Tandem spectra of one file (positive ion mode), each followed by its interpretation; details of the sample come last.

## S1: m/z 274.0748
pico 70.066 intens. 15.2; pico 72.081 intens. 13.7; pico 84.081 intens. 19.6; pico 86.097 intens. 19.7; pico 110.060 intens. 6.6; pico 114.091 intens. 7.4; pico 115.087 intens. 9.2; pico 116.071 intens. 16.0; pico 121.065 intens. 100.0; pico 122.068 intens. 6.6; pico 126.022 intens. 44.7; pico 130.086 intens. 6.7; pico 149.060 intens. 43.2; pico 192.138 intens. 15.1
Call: Likely formula C11H15NO5S ([M+H]+, ion C11H16NO5S+). Likely class: Fatty Acyls. Observed at 1.0 min.
Ranked candidates for C11H15NO5S [M+H]+: O=C(CCc1cccc(O)c1)NCCS(=O)(=O)O (in silico): 0.19; other: 0.81
Assigned peaks: 70.066 C4H8N+; 72.081 C4H10N+; 84.081 C5H10N+; 86.097 C5H12N+; 110.060 C6H8NO+; 114.091 C6H12NO+; 116.071 C5H10NO2+; 121.065 C8H9O+; 126.022 C2H8NO3S+; 130.086 C6H12NO2+; 149.060 C9H9O2+

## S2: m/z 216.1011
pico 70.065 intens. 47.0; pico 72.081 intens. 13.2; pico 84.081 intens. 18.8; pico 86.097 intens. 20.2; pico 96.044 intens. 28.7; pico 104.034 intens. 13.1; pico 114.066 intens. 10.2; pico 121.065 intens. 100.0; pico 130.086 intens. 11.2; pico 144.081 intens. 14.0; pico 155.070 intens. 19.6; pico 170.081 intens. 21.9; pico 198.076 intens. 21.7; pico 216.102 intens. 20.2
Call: Ion formula C13H14NO2+; adduct and structure open. Observed at 0.9 min.
Assigned peaks: 70.065 C4H8N+; 84.081 C5H10N+; 96.044 C5H6NO+; 121.065 C8H9O+ (loss of C5H5NO); 144.081 C10H10N+ (loss of C3H4O2); 216.102 C13H14NO2+ precursor

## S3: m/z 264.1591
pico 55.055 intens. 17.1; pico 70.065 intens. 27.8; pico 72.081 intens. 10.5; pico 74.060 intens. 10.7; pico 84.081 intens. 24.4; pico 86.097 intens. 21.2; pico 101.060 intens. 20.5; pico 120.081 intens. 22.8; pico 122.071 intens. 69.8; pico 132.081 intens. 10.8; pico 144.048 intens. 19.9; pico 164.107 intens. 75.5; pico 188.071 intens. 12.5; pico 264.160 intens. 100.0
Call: Ion formula C15H22NO3+; adduct and structure open. Observed at 1.0 min.
Assigned peaks: 55.055 C4H7+; 70.065 C4H8N+; 72.081 C4H10N+; 74.060 C3H8NO+; 84.081 C5H10N+; 86.097 C5H12N+; 101.060 C5H9O2+; 120.081 C8H10N+; 132.081 C9H10N+; 164.107 C10H14NO+; 264.160 C15H22NO3+ precursor

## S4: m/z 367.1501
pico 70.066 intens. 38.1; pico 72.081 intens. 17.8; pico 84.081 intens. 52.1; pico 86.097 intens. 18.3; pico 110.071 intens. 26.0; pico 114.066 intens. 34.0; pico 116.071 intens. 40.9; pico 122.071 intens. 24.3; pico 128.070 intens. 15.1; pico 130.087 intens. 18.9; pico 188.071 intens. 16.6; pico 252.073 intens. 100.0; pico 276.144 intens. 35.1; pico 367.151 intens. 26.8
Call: Likely formula C17H22N2O7 ([M+H]+, ion C17H23N2O7+). Observed at 0.8 min.
Assigned peaks: 70.066 C4H8N+; 72.081 C4H10N+; 84.081 C5H10N+; 86.097 C5H12N+; 116.071 C5H10NO2+; 128.070 C6H10NO2+; 130.087 C6H12NO2+; 188.071 C11H10NO2+; 252.073 C11H12N2O5+•; 367.151 C17H23N2O7+ precursor

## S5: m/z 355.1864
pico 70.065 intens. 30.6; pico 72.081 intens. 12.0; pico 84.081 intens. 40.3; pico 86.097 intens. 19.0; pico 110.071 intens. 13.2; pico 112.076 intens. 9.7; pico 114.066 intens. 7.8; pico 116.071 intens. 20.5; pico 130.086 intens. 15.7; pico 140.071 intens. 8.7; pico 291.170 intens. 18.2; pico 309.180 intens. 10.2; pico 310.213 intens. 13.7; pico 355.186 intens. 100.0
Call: Best ion formula, uncertain: C17H27N2O6+. Another ion of the same compound would help confirm this. Observed at 1.8 min.
Assigned peaks: 70.065 C4H8N+; 72.081 C4H10N+; 84.081 C5H10N+; 86.097 C5H12N+; 112.076 C6H10NO+; 116.071 C5H10NO2+; 130.086 C6H12NO2+; 140.071 C7H10NO2+; 291.170 C16H23N2O3+ (loss of CH2O2 + H2O); 309.180 C16H25N2O4+ (loss of CH2O2); 355.186 C17H27N2O6+ precursor

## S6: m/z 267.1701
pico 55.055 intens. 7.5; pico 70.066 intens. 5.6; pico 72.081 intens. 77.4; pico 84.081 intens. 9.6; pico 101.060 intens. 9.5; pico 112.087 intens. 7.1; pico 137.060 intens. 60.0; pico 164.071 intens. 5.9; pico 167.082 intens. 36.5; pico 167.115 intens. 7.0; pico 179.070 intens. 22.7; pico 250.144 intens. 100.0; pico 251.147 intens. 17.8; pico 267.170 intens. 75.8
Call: Ion formula C14H23N2O3+; adduct and structure open. Likely class: Phenols. Observed at 0.9 min.
Assigned peaks: 55.055 C4H7+; 70.066 C4H8N+; 72.081 C4H10N+; 84.081 C5H10N+; 101.060 C5H9O2+; 137.060 C8H9O2+; 164.071 C9H10NO2+; 167.082 C8H11N2O2+; 179.070 C10H11O3+ (loss of C4H12N2); 250.144 C14H20NO3+ (loss of NH3); 267.170 C14H23N2O3+ precursor

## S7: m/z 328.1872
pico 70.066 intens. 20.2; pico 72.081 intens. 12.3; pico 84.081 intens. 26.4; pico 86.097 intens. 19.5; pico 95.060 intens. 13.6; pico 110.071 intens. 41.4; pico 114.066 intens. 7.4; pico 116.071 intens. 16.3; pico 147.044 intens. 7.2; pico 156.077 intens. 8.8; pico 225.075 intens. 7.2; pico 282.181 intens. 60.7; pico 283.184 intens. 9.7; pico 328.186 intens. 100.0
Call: Likely formula C15H25N3O5 ([M+H]+, ion C15H26N3O5+). Likely class: Carboxylic acids and derivatives. Observed at 1.3 min.
Ranked candidates for C15H25N3O5 [M+H]+: O=C(CCCCCCC(O)CO)NC(Cc1cnc[nH]1)C(=O)O (in silico): 0.11; other: 0.89
Assigned peaks: 70.066 C4H8N+; 72.081 C4H10N+; 84.081 C5H10N+; 86.097 C5H12N+; 95.060 C5H7N2+; 110.071 C5H8N3+; 114.066 C4H8N3O+; 116.071 C5H10NO2+; 147.044 C9H7O2+; 156.077 C6H10N3O2+; 225.075 C11H13O5+; 282.181 C14H24N3O3+ (loss of CH2O2); 328.186 C15H26N3O5+ precursor

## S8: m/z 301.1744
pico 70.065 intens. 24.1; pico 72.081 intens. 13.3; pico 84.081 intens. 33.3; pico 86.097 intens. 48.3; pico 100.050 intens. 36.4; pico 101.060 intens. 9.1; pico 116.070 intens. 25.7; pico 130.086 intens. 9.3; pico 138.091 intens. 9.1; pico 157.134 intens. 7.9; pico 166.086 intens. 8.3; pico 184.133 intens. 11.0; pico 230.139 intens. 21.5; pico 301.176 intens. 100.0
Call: Likely formula C14H24N2O5 ([M+H]+, ion C14H25N2O5+). Likely class: Carboxylic acids and derivatives. Observed at 1.6 min.
Assigned peaks: 70.065 C4H8N+; 72.081 C4H10N+; 84.081 C5H10N+; 86.097 C5H12N+; 101.060 C5H9O2+; 116.070 C5H10NO2+; 130.086 C6H12NO2+; 138.091 C8H12NO+; 157.134 C8H17N2O+; 166.086 C9H12NO2+; 184.133 C10H18NO2+; 230.139 C11H20NO4+ (loss of C3H5NO); 301.176 C14H25N2O5+ precursor

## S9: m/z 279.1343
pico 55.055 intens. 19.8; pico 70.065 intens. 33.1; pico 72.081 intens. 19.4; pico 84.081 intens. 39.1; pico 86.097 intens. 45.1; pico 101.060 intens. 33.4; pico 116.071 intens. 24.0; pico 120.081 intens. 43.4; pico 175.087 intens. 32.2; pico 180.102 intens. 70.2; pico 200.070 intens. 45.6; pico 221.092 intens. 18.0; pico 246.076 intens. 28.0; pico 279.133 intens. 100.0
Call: Likely formula C14H18N2O4 ([M+H]+, ion C14H19N2O4+). Likely class: Carboxylic acids and derivatives. Observed at 0.9 min.
Assigned peaks: 55.055 C4H7+; 70.065 C4H8N+; 72.081 C4H10N+; 84.081 C5H10N+; 86.097 C5H12N+; 101.060 C5H9O2+; 116.071 C5H10NO2+; 120.081 C8H10N+; 175.087 C10H11N2O+; 180.102 C10H14NO2+ (loss of C4H5NO2); 200.070 C12H10NO2+ (loss of C2H9NO2); 221.092 C11H13N2O3+ (loss of C3H6O); 279.133 C14H19N2O4+ precursor

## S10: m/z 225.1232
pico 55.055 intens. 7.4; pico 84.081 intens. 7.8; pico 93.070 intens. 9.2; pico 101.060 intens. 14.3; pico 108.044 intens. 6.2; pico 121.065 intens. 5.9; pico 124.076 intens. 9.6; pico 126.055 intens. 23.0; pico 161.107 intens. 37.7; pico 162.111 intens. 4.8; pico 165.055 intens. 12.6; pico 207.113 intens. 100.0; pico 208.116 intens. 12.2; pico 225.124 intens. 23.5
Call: Likely formula C11H16N2O3 ([M+H]+, ion C11H17N2O3+). Observed at 1.0 min.
Assigned peaks: 55.055 C4H7+; 84.081 C5H10N+; 93.070 C7H9+; 101.060 C5H9O2+; 108.044 C6H6NO+; 121.065 C8H9O+; 124.076 C7H10NO+; 126.055 C6H8NO2+ (loss of C5H9NO); 161.107 C10H13N2+ (loss of CH2O2 + H2O); 165.055 C9H9O3+ (loss of C2H8N2); 207.113 C11H15N2O2+ (loss of H2O); 225.124 C11H17N2O3+ precursor

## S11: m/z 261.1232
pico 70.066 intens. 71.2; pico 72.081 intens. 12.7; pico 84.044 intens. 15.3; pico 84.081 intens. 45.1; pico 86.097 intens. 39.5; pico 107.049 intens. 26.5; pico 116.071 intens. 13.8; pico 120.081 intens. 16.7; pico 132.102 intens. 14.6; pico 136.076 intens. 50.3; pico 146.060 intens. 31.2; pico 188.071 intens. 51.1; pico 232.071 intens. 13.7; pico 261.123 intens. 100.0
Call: Ion formula C14H17N2O3+; adduct and structure open. Observed at 1.4 min.
Assigned peaks: 70.066 C4H8N+; 72.081 C4H10N+; 84.044 C4H6NO+; 84.081 C5H10N+; 86.097 C5H12N+; 107.049 C7H7O+; 116.071 C5H10NO2+; 120.081 C8H10N+; 136.076 C8H10NO+; 146.060 C9H8NO+; 188.071 C11H10NO2+ (loss of C3H7NO); 261.123 C14H17N2O3+ precursor

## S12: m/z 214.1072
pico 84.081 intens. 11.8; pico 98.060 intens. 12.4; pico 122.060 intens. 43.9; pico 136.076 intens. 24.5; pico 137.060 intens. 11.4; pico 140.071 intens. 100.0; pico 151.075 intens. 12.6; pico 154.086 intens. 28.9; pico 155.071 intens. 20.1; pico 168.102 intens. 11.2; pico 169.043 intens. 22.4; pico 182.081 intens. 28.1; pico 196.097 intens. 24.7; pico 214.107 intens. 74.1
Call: Likely formula C10H15NO4 ([M+H]+, ion C10H16NO4+). Observed at 1.2 min.
Assigned peaks: 84.081 C5H10N+; 98.060 C5H8NO+; 122.060 C7H8NO+ (loss of C3H8O3); 136.076 C8H10NO+ (loss of C2H6O3); 137.060 C8H9O2+ (loss of C2H7NO2); 140.071 C7H10NO2+ (loss of C3H6O2); 151.075 C9H11O2+ (loss of CH5NO2); 154.086 C8H12NO2+ (loss of C2H4O2); 155.071 C8H11O3+ (loss of C2H5NO); 168.102 C9H14NO2+ (loss of CH2O2); 182.081 C9H12NO3+ (loss of CH4O); 196.097 C10H14NO3+ (loss of H2O); 214.107 C10H16NO4+ precursor

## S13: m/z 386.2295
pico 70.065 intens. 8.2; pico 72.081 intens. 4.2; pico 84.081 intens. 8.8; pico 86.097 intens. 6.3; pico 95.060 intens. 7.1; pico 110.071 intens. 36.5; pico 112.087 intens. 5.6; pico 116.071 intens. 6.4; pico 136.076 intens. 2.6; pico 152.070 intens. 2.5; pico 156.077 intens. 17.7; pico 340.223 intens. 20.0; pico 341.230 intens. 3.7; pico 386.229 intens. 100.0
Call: Best ion formula, uncertain: C18H32N3O6+. Likely class: Carboxylic acids and derivatives. Observed at 1.5 min.
Assigned peaks: 70.065 C4H8N+; 72.081 C4H10N+; 84.081 C5H10N+; 86.097 C5H12N+; 95.060 C5H7N2+; 110.071 C5H8N3+; 112.087 C5H10N3+; 116.071 C5H10NO2+; 136.076 C8H10NO+; 152.070 C8H10NO2+; 156.077 C6H10N3O2+; 340.223 C17H30N3O4+ (loss of CH2O2); 386.229 C18H32N3O6+ precursor

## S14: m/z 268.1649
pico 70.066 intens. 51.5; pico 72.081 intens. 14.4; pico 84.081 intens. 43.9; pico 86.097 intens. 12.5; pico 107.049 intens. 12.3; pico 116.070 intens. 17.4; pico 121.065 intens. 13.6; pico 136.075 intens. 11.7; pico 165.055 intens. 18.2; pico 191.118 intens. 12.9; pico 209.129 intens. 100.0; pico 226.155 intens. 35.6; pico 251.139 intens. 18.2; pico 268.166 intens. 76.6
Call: Best ion formula, uncertain: C13H22N3O3+. Observed at 1.2 min.
Assigned peaks: 70.066 C4H8N+; 72.081 C4H10N+; 84.081 C5H10N+; 86.097 C5H12N+; 107.049 C7H7O+; 116.070 C5H10NO2+; 121.065 C8H9O+; 136.075 C8H10NO+; 165.055 C9H9O3+; 191.118 C11H15N2O+ (loss of C2H7NO2); 209.129 C11H17N2O2+ (loss of C2H5NO); 226.155 C11H20N3O2+ (loss of C2H2O); 251.139 C13H19N2O3+ (loss of NH3); 268.166 C13H22N3O3+ precursor

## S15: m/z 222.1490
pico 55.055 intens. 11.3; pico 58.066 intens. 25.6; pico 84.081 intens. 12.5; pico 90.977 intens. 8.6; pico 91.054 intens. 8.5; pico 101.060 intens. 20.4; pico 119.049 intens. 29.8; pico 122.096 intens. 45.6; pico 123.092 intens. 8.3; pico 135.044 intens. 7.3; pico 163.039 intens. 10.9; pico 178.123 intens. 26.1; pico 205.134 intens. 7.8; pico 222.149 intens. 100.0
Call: Ion formula C13H20NO2+; adduct and structure open. Observed at 1.1 min.
Assigned peaks: 55.055 C4H7+; 58.066 C3H8N+; 84.081 C5H10N+; 91.054 C7H7+; 101.060 C5H9O2+; 119.049 C8H7O+; 122.096 C8H12N+; 135.044 C8H7O2+ (loss of C5H13N); 178.123 C11H16NO+ (loss of C2H4O); 222.149 C13H20NO2+ precursor

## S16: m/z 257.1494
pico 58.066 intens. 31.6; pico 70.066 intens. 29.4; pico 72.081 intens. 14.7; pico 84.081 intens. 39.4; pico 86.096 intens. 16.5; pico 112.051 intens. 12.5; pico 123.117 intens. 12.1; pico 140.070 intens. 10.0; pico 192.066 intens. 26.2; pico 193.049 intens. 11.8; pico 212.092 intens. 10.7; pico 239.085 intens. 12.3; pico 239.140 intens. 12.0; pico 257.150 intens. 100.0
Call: Ion formula C12H21N2O4+; adduct and structure open. Another ion of the same compound would help confirm this. Observed at 1.0 min.
Assigned peaks: 58.066 C3H8N+; 70.066 C4H8N+; 72.081 C4H10N+; 84.081 C5H10N+; 86.096 C5H12N+; 123.117 C9H15+; 140.070 C7H10NO2+; 212.092 C10H14NO4+ (loss of C2H7N); 239.140 C12H19N2O3+ (loss of H2O); 257.150 C12H21N2O4+ precursor

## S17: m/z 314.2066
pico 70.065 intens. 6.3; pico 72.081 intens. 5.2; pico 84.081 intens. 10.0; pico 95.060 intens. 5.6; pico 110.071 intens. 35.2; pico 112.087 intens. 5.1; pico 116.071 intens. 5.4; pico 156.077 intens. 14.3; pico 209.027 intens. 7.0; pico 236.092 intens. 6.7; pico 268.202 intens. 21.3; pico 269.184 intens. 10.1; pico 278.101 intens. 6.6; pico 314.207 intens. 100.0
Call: Ion formula C15H28N3O4+; adduct and structure open. Observed at 1.1 min.
Assigned peaks: 70.065 C4H8N+; 72.081 C4H10N+; 84.081 C5H10N+; 95.060 C5H7N2+; 110.071 C5H8N3+; 112.087 C5H10N3+; 116.071 C5H10NO2+; 156.077 C6H10N3O2+; 268.202 C14H26N3O2+ (loss of CH2O2); 314.207 C15H28N3O4+ precursor

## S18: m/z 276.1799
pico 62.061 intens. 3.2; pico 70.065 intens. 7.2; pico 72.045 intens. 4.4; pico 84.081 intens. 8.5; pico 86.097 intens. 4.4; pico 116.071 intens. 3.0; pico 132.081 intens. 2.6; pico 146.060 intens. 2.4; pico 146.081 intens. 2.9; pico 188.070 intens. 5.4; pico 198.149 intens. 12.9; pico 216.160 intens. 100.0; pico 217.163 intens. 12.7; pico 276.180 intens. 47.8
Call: Likely formula C13H25NO5 ([M+H]+, ion C13H26NO5+). Observed at 1.8 min.
Assigned peaks: 70.065 C4H8N+; 72.045 C3H6NO+; 84.081 C5H10N+; 86.097 C5H12N+; 198.149 C11H20NO2+ (loss of C2H6O3); 216.160 C11H22NO3+ (loss of C2H4O2); 276.180 C13H26NO5+ precursor

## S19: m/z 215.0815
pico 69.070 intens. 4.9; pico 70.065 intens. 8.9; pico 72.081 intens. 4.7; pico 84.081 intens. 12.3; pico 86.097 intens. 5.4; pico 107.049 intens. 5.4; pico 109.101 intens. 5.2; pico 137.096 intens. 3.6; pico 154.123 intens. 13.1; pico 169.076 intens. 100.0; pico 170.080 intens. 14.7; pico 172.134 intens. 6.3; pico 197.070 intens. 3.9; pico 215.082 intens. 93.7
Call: Likely formula C12H10N2O2 ([M+H]+, ion C12H11N2O2+). Observed at 1.6 min.
Ranked candidates for C12H10N2O2 [M+H]+: 4,9-dihydro-3H-pyrido[3,4-b]indole-3-carboxylic acid, O=C(O)C1Cc2c([nH]c3ccccc23)C=N1: 0.48; other: 0.52
Assigned peaks: 107.049 C7H7O+; 169.076 C11H9N2+ (loss of CH2O2); 215.082 C12H11N2O2+ precursor

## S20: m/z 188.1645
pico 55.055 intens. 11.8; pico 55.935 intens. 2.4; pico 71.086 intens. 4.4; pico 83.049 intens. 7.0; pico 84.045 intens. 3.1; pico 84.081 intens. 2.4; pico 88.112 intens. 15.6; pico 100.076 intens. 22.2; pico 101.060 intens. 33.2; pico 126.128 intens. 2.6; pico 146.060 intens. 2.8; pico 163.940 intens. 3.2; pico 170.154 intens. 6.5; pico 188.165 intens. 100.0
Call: Likely formula C10H21NO2 ([M+H]+, ion C10H22NO2+). Observed at 1.4 min.
Assigned peaks: 55.055 C4H7+; 71.086 C5H11+; 83.049 C5H7O+; 84.045 C4H6NO+; 84.081 C5H10N+; 88.112 C5H14N+; 100.076 C5H10NO+ (loss of C5H12O); 101.060 C5H9O2+ (loss of C5H13N); 126.128 C8H16N+ (loss of C2H6O2); 170.154 C10H20NO+ (loss of H2O); 188.165 C10H22NO2+ precursor

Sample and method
Organism: Mus musculus
MS platform: Q Exactive
Preparation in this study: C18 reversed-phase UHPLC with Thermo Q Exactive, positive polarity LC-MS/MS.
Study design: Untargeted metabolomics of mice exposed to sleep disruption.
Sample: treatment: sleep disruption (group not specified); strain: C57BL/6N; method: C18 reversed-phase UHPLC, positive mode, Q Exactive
Title: ONR MouseStudy
Keywords: Sleep disruption
Accession: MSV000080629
